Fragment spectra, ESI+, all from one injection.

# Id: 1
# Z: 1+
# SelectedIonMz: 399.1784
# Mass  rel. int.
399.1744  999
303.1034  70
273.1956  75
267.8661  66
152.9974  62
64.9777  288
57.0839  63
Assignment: Unknown. Eluted at 4.0 min.

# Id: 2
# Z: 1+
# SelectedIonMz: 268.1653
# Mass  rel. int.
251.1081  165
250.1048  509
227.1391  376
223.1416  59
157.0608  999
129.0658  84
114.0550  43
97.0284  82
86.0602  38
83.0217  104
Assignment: Composition C13H22N3O3+; not identified further. Another ion of the same compound would help confirm this. Eluted at 4.2 min.
Peaks: 227.1391 = C11H19N2O3+ (loss of C2H3N); 157.0608 = C6H9N2O3+ (loss of C7H13N); 129.0658 = C5H9N2O2+ (loss of C8H13NO); 114.0550 = C5H8NO2+ (loss of C8H14N2O); 97.0284 = C5H5O2+ (loss of C8H17N3O)

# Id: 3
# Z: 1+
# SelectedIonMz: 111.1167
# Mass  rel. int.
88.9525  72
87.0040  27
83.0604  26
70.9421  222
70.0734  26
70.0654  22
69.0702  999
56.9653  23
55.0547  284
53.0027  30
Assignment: Composition C8H15+; not identified further. Eluted at 4.2 min.
Peaks: 69.0702 = C5H9+ (loss of C3H6); 55.0547 = C4H7+ (loss of C4H8)

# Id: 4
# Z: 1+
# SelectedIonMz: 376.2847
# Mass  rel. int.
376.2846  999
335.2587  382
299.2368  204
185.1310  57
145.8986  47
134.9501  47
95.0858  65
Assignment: Composition C23H38NO3+; not identified further. Class: Steroids and steroid derivatives. Eluted at 4.9 min.
Peaks: 376.2846 = precursor; 335.2587 = C21H35O3+ (loss of C2H3N); 299.2368 = C21H31O+ (loss of C2H7NO2); 95.0858 = C7H11+

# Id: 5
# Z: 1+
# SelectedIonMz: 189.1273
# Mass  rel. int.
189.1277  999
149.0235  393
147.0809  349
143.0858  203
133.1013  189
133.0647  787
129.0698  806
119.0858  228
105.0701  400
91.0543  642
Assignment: Composition C13H17O+; not identified further. Eluted at 5.9 min.
Peaks: 189.1277 = precursor; 147.0809 = C10H11O+ (loss of C3H6); 143.0858 = C11H11+ (loss of C2H6O); 133.1013 = C10H13+ (loss of C3H4O); 133.0647 = C9H9O+ (loss of C4H8); 129.0698 = C10H9+ (loss of C3H8O); 119.0858 = C9H11+ (loss of C4H6O); 105.0701 = C8H9+ (loss of C5H8O); 91.0543 = C7H7+ (loss of C6H10O)

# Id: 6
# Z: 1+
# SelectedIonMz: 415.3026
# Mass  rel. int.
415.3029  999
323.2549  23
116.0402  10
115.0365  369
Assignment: Ion C21H44NaO6+, likely [M+Na]+ of C21H44O6; structure open. Eluted at 6.4 min.
Peaks: 415.3029 = precursor; 323.2549 = C18H36NaO3+ (loss of C3H8O3); 115.0365 = C3H8NaO3+

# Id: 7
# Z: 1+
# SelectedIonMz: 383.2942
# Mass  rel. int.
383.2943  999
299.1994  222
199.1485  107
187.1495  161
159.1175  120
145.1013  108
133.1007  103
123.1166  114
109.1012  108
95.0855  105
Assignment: Composition C26H39O2+; not identified further. Eluted at 6.7 min.
Peaks: 383.2943 = precursor; 299.1994 = C20H27O2+ (loss of C6H12); 199.1485 = C15H19+ (loss of C11H20O2); 159.1175 = C12H15+; 145.1013 = C11H13+; 133.1007 = C10H13+; 123.1166 = C9H15+; 109.1012 = C8H13+; 95.0855 = C7H11+
Structure candidates for C26H42O4 [M+H-2H2O]+, most likely first: CC=C1C(O)C2C(CCC3(C)C(C(C)CCC(=O)O)CCC23)C2(C)CCC(O)CC12 0.13; COC(=O)C(C)C1CCC2(C)C3=C(CC(O)C12C)C1(C)CCC(O)C(C)(C)C1CC3 0.05; other 0.82

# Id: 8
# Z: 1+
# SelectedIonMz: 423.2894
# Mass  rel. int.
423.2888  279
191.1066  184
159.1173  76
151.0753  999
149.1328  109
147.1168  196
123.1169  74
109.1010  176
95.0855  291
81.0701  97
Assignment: Composition C28H39O3+; not identified further. Eluted at 7.5 min.
Peaks: 423.2888 = precursor; 191.1066 = C12H15O2+; 159.1173 = C12H15+; 151.0753 = C9H11O2+; 149.1328 = C11H17+; 147.1168 = C11H15+; 123.1169 = C9H15+; 109.1010 = C8H13+; 95.0855 = C7H11+; 81.0701 = C6H9+

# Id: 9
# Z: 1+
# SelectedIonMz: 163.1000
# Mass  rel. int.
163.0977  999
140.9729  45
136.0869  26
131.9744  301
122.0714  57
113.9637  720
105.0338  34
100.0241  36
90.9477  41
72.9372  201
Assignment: No confident match or formula. Eluted at 7.7 min.

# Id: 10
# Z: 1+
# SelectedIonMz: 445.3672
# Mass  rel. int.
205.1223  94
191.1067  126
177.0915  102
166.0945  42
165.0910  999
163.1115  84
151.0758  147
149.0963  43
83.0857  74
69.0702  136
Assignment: Composition C29H49O3+; not identified further. Class: Prenol lipids. Eluted at 8.2 min.
Peaks: 205.1223 = C13H17O2+; 191.1067 = C12H15O2+; 177.0915 = C11H13O2+; 165.0910 = C10H13O2+; 163.1115 = C11H15O+; 151.0758 = C9H11O2+; 149.0963 = C10H13O+; 83.0857 = C6H11+; 69.0702 = C5H9+

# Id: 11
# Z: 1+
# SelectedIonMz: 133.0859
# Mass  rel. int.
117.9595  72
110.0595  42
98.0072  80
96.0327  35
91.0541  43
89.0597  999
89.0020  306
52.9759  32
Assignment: Composition C6H13O3+; not identified further. May be an in-source fragment. Eluted at 11.7 min.
Peaks: 89.0597 = C4H9O2+ (loss of C2H4O)

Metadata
Sample origin: Rattus
Mass spectrometer: Q Exactive
Preparation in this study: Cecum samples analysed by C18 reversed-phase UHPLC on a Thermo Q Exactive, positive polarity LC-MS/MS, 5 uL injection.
Material: cecum
Method: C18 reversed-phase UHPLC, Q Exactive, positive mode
Study: SEED - Rat Cecum
MassIVE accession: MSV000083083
